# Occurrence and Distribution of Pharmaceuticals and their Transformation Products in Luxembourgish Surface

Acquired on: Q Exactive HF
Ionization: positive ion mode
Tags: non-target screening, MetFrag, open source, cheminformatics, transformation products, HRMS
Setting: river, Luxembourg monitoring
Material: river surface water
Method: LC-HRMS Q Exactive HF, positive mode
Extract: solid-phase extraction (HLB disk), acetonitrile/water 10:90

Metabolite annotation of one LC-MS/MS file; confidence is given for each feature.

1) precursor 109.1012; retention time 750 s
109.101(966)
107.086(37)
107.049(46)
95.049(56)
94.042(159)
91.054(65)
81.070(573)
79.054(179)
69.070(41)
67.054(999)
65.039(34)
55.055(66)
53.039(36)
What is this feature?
The ion is C8H13+. (p = 1.00).
Assigned peaks: 55.055: C4H7+ (loss of C4H6); 67.054: C5H7+ (loss of C3H6); 69.070: C5H9+ (loss of C3H4); 79.054: C6H7+ (loss of C2H6); 81.070: C6H9+ (loss of C2H4); 109.101: C8H13+ precursor

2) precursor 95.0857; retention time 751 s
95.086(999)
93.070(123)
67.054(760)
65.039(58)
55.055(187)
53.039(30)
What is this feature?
The ion is C7H11+. (p = 1.00).
Assigned peaks: 55.055: C4H7+ (loss of C3H4); 65.039: C5H5+ (loss of C2H6); 67.054: C5H7+ (loss of C2H4); 95.086: C7H11+ precursor

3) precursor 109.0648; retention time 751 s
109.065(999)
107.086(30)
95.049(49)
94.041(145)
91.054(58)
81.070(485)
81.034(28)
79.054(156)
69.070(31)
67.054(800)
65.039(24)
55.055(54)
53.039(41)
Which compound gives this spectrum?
The ion is C7H9O+. (p = 1.00).
Assigned peaks: 53.039: C4H5+ (loss of C3H4O); 55.055: C4H7+ (loss of C3H2O); 67.054: C5H7+ (loss of C2H2O); 79.054: C6H7+ (loss of CH2O); 81.070: C6H9+ (loss of CO); 91.054: C7H7+ (loss of H2O); 94.041: C6H6O+•; 95.049: C6H7O+ (loss of CH2); 109.065: C7H9O+ precursor

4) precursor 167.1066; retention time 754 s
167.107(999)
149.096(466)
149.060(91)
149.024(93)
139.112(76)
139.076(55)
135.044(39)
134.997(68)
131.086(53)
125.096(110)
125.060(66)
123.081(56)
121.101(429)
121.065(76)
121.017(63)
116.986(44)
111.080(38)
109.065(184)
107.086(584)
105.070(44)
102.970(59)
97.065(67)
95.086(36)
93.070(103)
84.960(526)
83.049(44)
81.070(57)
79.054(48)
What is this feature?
The ion is C10H15O2+. (p = 1.00).
Assigned peaks: 79.054: C6H7+ (loss of C4H8O2); 81.070: C6H9+ (loss of C4H6O2); 83.049: C5H7O+ (loss of C5H8O); 93.070: C7H9+ (loss of C3H6O2); 95.086: C7H11+ (loss of C3H4O2); 97.065: C6H9O+ (loss of C4H6O); 105.070: C8H9+ (loss of C2H6O2); 107.086: C8H11+ (loss of C2H4O2); 109.065: C7H9O+ (loss of C3H6O); 111.080: C7H11O+ (loss of C3H4O); 121.065: C8H9O+ (loss of C2H6O); 121.101: C9H13+ (loss of CH2O2); 123.081: C8H11O+ (loss of C2H4O); 125.060: C7H9O2+ (loss of C3H6); 125.096: C8H13O+ (loss of C2H2O); 131.086: C10H11+ (loss of 2 H2O); 139.076: C8H11O2+ (loss of C2H4); 139.112: C9H15O+ (loss of CO); 149.096: C10H13O+ (loss of H2O); 167.107: C10H15O2+ precursor

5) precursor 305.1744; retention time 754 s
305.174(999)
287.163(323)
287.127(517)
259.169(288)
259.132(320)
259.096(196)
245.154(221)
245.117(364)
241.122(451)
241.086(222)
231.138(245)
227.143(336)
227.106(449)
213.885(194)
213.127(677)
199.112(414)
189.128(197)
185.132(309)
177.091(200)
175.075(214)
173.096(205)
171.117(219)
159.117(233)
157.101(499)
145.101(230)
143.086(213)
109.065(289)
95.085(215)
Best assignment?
The ion is C18H25O4+. (p = 0.99).
Assigned peaks: 95.085: C7H11+; 109.065: C7H9O+; 143.086: C11H11+; 145.101: C11H13+; 157.101: C12H13+; 159.117: C12H15+; 171.117: C13H15+; 173.096: C12H13O+; 175.075: C11H11O2+; 177.091: C11H13O2+; 185.132: C14H17+; 189.128: C13H17O+; 199.112: C14H15O+; 213.127: C15H17O+ (loss of C3H8O3); 227.106: C15H15O2+ (loss of C3H10O2); 227.143: C16H19O+ (loss of C2H6O3); 231.138: C15H19O2+ (loss of C3H6O2); 241.122: C16H17O2+ (loss of C2H8O2); 245.117: C15H17O3+ (loss of C3H8O); 245.154: C16H21O2+ (loss of C2H4O2); 259.132: C16H19O3+ (loss of C2H6O); 259.169: C17H23O2+ (loss of CH2O2); 305.174: C18H25O4+ precursor

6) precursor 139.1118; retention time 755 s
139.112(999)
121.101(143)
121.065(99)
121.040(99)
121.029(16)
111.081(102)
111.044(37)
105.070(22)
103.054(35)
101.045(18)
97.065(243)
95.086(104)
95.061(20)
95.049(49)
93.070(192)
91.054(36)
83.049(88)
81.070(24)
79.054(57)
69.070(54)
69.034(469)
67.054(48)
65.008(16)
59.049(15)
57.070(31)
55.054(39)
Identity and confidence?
The ion is C9H15O+. (p = 0.99).
Assigned peaks: 55.054: C4H7+ (loss of C5H8O); 57.070: C4H9+ (loss of C5H6O); 67.054: C5H7+ (loss of C4H8O); 69.034: C4H5O+ (loss of C5H10); 69.070: C5H9+ (loss of C4H6O); 79.054: C6H7+ (loss of C3H8O); 81.070: C6H9+ (loss of C3H6O); 83.049: C5H7O+ (loss of C4H8); 91.054: C7H7+ (loss of C2H8O); 93.070: C7H9+ (loss of C2H6O); 95.049: C6H7O+ (loss of C3H8); 95.086: C7H11+ (loss of C2H4O); 97.065: C6H9O+ (loss of C3H6); 105.070: C8H9+ (loss of CH6O); 111.081: C7H11O+ (loss of C2H4); 121.101: C9H13+ (loss of H2O); 139.112: C9H15O+ precursor

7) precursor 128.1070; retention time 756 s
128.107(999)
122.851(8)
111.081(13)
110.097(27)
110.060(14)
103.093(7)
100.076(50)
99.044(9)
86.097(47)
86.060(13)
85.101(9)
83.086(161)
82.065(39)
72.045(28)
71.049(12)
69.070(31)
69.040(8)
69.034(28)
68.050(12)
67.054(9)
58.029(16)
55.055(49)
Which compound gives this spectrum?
The ion is C7H14NO+. (p = 1.00).
Assigned peaks: 55.055: C4H7+ (loss of C3H7NO); 58.029: C2H4NO+ (loss of C5H10); 67.054: C5H7+ (loss of C2H7NO); 68.050: C4H6N+ (loss of C3H8O); 69.034: C4H5O+ (loss of C3H9N); 69.070: C5H9+ (loss of C2H5NO); 71.049: C4H7O+ (loss of C3H7N); 72.045: C3H6NO+ (loss of C4H8); 82.065: C5H8N+ (loss of C2H6O); 83.086: C6H11+ (loss of CH3NO); 85.101: C6H13+ (loss of HNCO); 86.060: C4H8NO+ (loss of C3H6); 86.097: C5H12N+ (loss of C2H2O); 100.076: C5H10NO+ (loss of C2H4); 110.097: C7H12N+ (loss of H2O); 111.081: C7H11O+ (loss of NH3); 128.107: C7H14NO+ precursor

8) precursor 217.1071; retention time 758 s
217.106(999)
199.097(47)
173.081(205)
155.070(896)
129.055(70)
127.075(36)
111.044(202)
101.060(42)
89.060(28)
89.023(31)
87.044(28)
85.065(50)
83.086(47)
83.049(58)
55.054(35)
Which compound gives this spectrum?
No annotation.
